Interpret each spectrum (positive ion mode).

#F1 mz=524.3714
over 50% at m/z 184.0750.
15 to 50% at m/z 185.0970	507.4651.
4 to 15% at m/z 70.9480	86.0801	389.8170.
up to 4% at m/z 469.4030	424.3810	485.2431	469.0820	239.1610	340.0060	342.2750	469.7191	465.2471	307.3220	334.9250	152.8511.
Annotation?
Ion formula C26H55NO7P+; adduct and structure open. Class: Glycerophospholipids. (p = 0.98). Elutes at 34.8 min.
Peak assignments: 184.0750 = C12H10NO+

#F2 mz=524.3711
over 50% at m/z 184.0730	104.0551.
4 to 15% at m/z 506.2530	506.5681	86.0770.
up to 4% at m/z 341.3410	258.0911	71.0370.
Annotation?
Ion formula C26H55NO7P+; adduct and structure open. (p = 0.98). Elutes at 34.3 min.
Peak assignments: 184.0730 = C5H15NO4P+

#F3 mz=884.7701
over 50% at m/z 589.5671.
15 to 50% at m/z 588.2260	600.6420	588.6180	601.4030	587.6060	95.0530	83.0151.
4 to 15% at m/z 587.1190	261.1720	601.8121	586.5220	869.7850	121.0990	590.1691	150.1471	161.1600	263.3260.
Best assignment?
Ion formula C56H102NO6+; adduct and structure open. Class: Glycerolipids. (p = 0.99). Elutes at 40.0 min.
Peak assignments: 261.1720 = C16H23NO2+•; 589.5671 = C43H73+; 600.6420 = C42H82N+

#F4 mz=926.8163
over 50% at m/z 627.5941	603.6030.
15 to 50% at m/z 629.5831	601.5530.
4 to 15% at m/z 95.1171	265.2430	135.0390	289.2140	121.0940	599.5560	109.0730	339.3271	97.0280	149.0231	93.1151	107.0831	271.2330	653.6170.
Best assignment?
Ion formula C59H108NO6+; adduct and structure open. (p = 0.95). Elutes at 42.4 min.
Peak assignments: 97.0280 = C5H5O2+; 149.0231 = C8H5O3+; 601.5530 = C40H73O3+; 627.5941 = C42H77NO2+•; 629.5831 = C42H77O3+

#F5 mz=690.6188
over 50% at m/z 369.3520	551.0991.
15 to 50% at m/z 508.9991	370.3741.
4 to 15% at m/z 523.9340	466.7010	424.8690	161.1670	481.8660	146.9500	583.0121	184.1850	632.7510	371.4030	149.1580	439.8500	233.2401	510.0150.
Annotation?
Lipid: CE 20:4 (C47H76O2, [M+NH4]+). Elutes at 43.3 min.

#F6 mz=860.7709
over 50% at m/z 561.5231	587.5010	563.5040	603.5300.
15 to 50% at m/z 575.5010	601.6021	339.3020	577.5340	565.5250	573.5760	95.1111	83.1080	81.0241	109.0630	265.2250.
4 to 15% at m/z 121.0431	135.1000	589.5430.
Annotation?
Level 3: TG 51:3 | C54H98O6 | [M+NH4]+. Elutes at 41.7 min.
Peak assignments: 561.5231 = C37H69O3+; 575.5010 = C37H67O4+; 587.5010 = C38H67O4+; 589.5430 = C38H71NO3+•

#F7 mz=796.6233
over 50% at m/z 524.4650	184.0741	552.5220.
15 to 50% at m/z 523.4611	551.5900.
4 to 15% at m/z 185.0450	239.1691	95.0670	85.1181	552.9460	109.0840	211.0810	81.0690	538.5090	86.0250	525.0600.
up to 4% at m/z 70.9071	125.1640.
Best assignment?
Level 3: PC O-38:4 | C46H86NO7P | [M+H]+. Elutes at 41.9 min.
Peak assignments: 81.0690 = C6H9+; 524.4650 = C32H62NO4+

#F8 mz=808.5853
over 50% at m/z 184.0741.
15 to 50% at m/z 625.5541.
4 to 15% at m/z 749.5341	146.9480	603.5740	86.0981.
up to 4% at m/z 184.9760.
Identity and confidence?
Lipid: PC 38:5 (C46H82NO8P, [M+H]+). Elutes at 39.7 min.
Peak assignments: 146.9480 = C3O5P+; 625.5541 = C42H73O3+

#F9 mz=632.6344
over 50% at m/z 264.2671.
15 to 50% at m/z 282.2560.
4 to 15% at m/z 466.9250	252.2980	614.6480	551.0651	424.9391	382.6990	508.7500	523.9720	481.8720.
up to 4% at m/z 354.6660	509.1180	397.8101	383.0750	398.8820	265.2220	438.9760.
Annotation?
Cer 18:1;O2/24:0, C42H83NO3, [M+H-H2O]+; ceramide by its class-specific fragments. Elutes at 37.0 min.
Peak assignments: 264.2671 = C18H34N+

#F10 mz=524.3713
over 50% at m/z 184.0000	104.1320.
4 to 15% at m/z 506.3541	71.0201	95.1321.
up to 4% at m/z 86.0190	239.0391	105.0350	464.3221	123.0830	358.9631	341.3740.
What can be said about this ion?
Ion formula C26H55NO7P+; adduct and structure open. (p = 0.91). Elutes at 36.8 min.
Peak assignments: 184.0000 = C3H7NO6P+

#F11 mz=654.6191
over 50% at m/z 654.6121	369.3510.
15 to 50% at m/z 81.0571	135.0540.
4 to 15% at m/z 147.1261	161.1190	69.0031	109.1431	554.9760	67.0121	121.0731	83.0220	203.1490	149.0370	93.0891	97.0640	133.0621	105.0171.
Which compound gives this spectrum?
Level 4: C44H80NO2+. Elutes at 42.8 min.
Peak assignments: 97.0640 = C6H9O+; 161.1190 = C11H15N+•; 369.3510 = C27H45+; 654.6121 = C44H80NO2+ (precursor)

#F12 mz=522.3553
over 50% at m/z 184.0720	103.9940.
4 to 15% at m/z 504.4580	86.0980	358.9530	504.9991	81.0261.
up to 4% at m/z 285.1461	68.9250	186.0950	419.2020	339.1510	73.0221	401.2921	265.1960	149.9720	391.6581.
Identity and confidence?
Ion formula C26H53NO7P+; adduct and structure open. (p = 0.94). Elutes at 42.6 min.
Peak assignments: 184.0720 = C5H15NO4P+

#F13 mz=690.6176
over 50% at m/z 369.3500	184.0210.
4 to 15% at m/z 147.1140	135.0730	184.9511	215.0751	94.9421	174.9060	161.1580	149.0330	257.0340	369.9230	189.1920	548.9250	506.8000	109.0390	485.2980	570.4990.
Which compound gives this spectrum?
cholesteryl ester; CE 20:4; C47H76O2; [M+NH4]+. Elutes at 43.8 min.
Peak assignments: 369.3500 = C27H45+

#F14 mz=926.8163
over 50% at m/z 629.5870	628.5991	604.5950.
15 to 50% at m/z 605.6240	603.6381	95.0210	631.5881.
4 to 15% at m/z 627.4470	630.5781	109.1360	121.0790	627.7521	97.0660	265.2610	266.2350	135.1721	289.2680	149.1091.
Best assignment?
Ion formula C59H108NO6+; adduct and structure open. (p = 0.97). Elutes at 42.5 min.
Peak assignments: 628.5991 = C42H78NO2+; 629.5870 = C42H77O3+; 631.5881 = C41H77NO3+•

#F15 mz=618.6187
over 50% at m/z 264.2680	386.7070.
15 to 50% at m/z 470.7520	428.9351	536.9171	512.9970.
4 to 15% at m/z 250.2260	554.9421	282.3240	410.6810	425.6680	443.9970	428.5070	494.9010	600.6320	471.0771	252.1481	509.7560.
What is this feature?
ceramide; Cer 18:1;O2/23:0; C41H81NO3; [M+H-H2O]+. Elutes at 35.3 min.
Peak assignments: 264.2680 = C18H34N+

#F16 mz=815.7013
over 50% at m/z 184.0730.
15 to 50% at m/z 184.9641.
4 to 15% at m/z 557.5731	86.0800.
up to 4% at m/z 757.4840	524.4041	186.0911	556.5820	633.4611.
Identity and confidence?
Fragments are those of a sphingomyelin. Mass fits SM 42:1;O2, C47H95N2O6P, as [M+H]+. Elutes at 41.2 min.
Peak assignments: 184.0730 = C5H15NO4P+

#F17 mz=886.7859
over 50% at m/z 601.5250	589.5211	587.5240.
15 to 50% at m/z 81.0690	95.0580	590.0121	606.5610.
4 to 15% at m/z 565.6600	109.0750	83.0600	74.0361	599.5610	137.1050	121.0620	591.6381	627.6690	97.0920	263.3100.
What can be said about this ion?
Ion formula C56H104NO6+; adduct and structure open. (p = 0.97). Elutes at 42.6 min.
Peak assignments: 81.0690 = C6H9+; 587.5240 = C35H71O6+; 599.5610 = C37H75O5+

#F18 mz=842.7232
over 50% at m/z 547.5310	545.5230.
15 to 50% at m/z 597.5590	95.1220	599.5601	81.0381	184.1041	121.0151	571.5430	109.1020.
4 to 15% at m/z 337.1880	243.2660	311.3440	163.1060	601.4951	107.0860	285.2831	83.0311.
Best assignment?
Ion formula C53H96NO6+; adduct and structure open. (p = 0.96). Elutes at 38.0 min.
Peak assignments: 107.0860 = C8H11+; 337.1880 = C18H27NO5+•; 571.5430 = C39H71O2+; 597.5590 = C41H73O2+; 599.5601 = C37H75O5+

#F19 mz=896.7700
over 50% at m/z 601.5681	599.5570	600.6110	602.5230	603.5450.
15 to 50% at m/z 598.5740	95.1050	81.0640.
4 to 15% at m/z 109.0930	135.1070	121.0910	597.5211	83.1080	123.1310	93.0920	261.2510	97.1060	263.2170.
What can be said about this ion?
Ion formula C57H102NO6+; adduct and structure open. (p = 0.97). Elutes at 39.6 min.
Peak assignments: 597.5211 = C40H69O3+; 598.5740 = C37H76NO4+; 599.5570 = C37H75O5+; 601.5681 = C44H73+; 602.5230 = C39H70O4+•

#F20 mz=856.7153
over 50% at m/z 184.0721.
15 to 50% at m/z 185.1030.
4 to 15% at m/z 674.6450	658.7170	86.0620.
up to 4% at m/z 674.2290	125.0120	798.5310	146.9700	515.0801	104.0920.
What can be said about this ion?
Lipid: PC O-42:2 (C50H98NO7P, [M+H]+). Elutes at 34.2 min.
Peak assignments: 184.0721 = C5H15NO4P+; 674.6450 = C44H84NO3+

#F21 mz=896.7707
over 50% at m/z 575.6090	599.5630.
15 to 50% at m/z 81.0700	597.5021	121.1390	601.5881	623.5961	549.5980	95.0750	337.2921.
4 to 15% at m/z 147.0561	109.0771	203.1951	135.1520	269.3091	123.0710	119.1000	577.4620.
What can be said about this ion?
Ion formula C57H102NO6+; adduct and structure open. (p = 0.97). Elutes at 41.0 min.
Peak assignments: 81.0700 = C6H9+; 575.6090 = C40H79O+; 599.5630 = C40H73NO2+•; 601.5881 = C41H77O2+; 623.5961 = C40H79O4+

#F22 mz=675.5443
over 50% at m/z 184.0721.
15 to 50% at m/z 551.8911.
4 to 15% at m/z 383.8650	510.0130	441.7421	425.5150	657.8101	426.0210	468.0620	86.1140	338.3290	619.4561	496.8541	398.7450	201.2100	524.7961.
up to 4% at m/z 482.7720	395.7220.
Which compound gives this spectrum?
Lipid: SM 32:1;O2 (C37H75N2O6P, [M+H]+). Elutes at 35.7 min.
Peak assignments: 184.0721 = C5H15NO4P+

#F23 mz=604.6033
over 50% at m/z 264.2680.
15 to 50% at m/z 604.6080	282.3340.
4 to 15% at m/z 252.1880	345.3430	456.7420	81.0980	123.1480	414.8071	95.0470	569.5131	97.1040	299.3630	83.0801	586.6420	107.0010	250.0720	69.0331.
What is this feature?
Level 3: Cer 18:1;O2/22:0 | C40H79NO3 | [M+H-H2O]+. Elutes at 34.7 min.
Peak assignments: 69.0331 = C4H5O+; 264.2680 = C18H34N+; 604.6080 = C40H78NO2+ (precursor)

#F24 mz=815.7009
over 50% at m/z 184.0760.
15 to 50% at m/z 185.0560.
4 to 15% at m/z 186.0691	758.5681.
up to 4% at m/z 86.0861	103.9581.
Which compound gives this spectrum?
Ion C47H96N2O6P+, likely [M+H]+ of C47H95N2O6P; structure open. (p = 1.00). Elutes at 35.6 min.
Peak assignments: 184.0760 = C12H10NO+

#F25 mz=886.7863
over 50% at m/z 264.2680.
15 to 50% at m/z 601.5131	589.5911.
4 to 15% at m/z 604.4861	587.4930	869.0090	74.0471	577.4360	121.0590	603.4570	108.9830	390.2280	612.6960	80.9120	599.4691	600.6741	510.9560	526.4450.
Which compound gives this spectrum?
Ion formula C56H104NO6+; adduct and structure open. (p = 0.99). Elutes at 42.9 min.
Peak assignments: 264.2680 = C18H34N+; 526.4450 = C31H60NO5+; 589.5911 = C40H77O2+

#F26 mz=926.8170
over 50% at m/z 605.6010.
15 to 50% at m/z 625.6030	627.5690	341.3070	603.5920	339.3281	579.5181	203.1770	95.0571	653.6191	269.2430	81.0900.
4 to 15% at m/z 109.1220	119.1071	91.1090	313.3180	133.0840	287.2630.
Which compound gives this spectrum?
Ion formula C59H108NO6+; adduct and structure open. (p = 0.98). Elutes at 43.2 min.
Peak assignments: 119.1071 = C6H15O2+; 341.3070 = C24H39N+•; 605.6010 = C44H77+; 627.5690 = C42H75O3+; 653.6191 = C45H81O2+

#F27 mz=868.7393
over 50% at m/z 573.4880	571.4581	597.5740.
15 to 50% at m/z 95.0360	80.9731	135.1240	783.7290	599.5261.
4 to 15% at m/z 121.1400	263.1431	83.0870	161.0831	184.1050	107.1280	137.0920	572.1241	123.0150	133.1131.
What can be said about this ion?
Ion formula C55H98NO6+; adduct and structure open. Class: Glycerolipids. (p = 0.96). Elutes at 37.7 min.
Peak assignments: 161.0831 = C10H11NO+•; 263.1431 = C19H19O+; 571.4581 = C36H61NO4+•; 573.4880 = C37H65O4+; 599.5261 = C39H69NO3+•

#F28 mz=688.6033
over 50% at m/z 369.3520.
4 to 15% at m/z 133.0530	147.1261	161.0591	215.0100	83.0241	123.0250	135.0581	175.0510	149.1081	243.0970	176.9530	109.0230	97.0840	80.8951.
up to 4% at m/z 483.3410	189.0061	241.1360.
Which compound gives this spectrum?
Fragments are those of a cholesteryl ester. Mass fits CE 20:5, C47H74O2, as [M+NH4]+. Double-bond position and branching are not determined. Elutes at 40.6 min.
Peak assignments: 161.0591 = C10H9O2+

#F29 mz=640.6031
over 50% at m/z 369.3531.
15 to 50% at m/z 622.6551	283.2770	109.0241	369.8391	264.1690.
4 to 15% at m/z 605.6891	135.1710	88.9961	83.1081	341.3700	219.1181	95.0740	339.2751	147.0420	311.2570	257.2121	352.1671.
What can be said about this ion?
Level 3: CE 16:1 | C43H74O2 | [M+NH4]+. Elutes at 44.3 min.

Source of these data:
Organism: Homo sapiens
Instrument: Orbitrap Eclipse
Preparation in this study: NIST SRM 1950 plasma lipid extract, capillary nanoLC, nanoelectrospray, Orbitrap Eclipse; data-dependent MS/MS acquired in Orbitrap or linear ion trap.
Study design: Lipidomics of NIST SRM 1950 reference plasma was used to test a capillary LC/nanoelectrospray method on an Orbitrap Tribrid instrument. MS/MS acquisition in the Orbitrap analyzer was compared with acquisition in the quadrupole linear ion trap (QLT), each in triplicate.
Method: MS/MS in quadrupole linear ion trap
Material: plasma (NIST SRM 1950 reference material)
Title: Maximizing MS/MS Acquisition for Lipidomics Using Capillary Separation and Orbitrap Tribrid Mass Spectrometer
